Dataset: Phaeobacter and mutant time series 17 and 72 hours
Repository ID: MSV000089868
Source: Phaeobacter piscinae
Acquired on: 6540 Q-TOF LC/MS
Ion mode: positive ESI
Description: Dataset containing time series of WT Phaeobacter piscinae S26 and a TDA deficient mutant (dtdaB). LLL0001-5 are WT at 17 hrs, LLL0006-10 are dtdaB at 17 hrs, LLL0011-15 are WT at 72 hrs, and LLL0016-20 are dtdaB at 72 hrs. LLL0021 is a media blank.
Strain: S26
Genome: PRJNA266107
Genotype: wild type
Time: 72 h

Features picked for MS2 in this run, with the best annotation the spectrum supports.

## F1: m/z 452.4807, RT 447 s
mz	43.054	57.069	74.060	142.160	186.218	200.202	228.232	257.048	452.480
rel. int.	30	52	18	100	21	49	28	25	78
assignment	C3H7+	C4H9+	C3H8NO+	C9H20N+	-	-	C14H30NO+	-	C30H62NO+ precursor
Annotation: The ion is C30H62NO+.
Ranked candidates: CCCCCCCCCCCC(=O)[N+](CCCCCC)(CCCCCC)CCCCCC as [M]+ (in silico) (0.08); N-octadecyldodecanamide, CCCCCCCCCCCCCCCCCCNC(=O)CCCCCCCCCCC as [M+H]+ (0.04); something else (0.88)

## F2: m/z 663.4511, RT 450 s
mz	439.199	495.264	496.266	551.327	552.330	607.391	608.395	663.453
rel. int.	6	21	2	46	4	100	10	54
assignment	-	C30H40O4P+	-	C34H48O4P+	-	C38H56O4P+	-	C42H64O4P+ precursor
Annotation: [M+H]+ of C42H63O4P. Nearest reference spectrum Tris(2,4-di-tert-butylphenyl)phosphate, P(=O)(Oc1ccc(C(C)(C)C)cc1C(C)(C)C)(Oc1ccc(C(C)(C)C)cc1C(C)(C)C)Oc1ccc(C(C)(C)C)cc1C(C)(C)C; the fit is partial, so an isomer is as likely. Compound class: Organic acids and derivatives > Organic phosphoric acids and derivatives.

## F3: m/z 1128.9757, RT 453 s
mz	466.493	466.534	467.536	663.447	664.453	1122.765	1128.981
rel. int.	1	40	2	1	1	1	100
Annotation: No confident match or formula.

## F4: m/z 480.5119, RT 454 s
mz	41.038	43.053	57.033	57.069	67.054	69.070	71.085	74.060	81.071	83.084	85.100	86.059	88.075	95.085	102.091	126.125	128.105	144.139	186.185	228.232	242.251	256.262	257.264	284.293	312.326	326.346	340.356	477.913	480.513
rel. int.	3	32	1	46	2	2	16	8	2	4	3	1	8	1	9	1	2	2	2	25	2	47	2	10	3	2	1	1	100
assignment	C3H5+	C3H7+	-	C4H9+	C5H7+	-	C5H11+	C3H8NO+	-	C6H11+	C6H13+	-	C4H10NO+	-	C5H12NO+	-	-	-	-	C14H30NO+	-	C16H34NO+	-	C18H38NO+	C20H42NO+	-	-	-	C32H66NO+ precursor
Annotation: C32H66NO+; most likely C32H65NO as [M+H]+. No structure assigned. Class: Fatty Acyls.
Ranked candidates for C32H65NO [M+H]+: N-hexadecylhexadecanamide, CCCCCCCCCCCCCCCCNC(=O)CCCCCCCCCCCCCCC (0.30); N-octadecyltetradecanamide, CCCCCCCCCCCCCCCCCCNC(=O)CCCCCCCCCCCCC (0.18); something else (0.52)

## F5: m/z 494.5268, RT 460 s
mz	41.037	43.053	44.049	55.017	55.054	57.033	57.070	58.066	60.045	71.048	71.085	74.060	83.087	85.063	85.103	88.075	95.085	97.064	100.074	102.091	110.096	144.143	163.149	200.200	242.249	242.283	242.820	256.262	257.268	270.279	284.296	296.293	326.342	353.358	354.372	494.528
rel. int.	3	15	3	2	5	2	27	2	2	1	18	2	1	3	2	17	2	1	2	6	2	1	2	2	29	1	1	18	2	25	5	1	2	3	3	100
assignment	-	C3H7+	C2H6N+	C3H3O+	C4H7+	C3H5O+	C4H9+	C3H8N+	C2H6NO+	-	C5H11+	C3H8NO+	-	-	-	C4H10NO+	C7H11+	-	-	C5H12NO+	C7H12N+	-	-	C12H26NO+	C15H32NO+	-	-	C16H34NO+	-	C17H36NO+	C18H38NO+	C19H38NO+	C21H44NO+	-	C23H48NO+	C33H68NO+ precursor
Annotation: C33H68NO+; most likely C33H67NO as [M+H]+. No structure assigned.
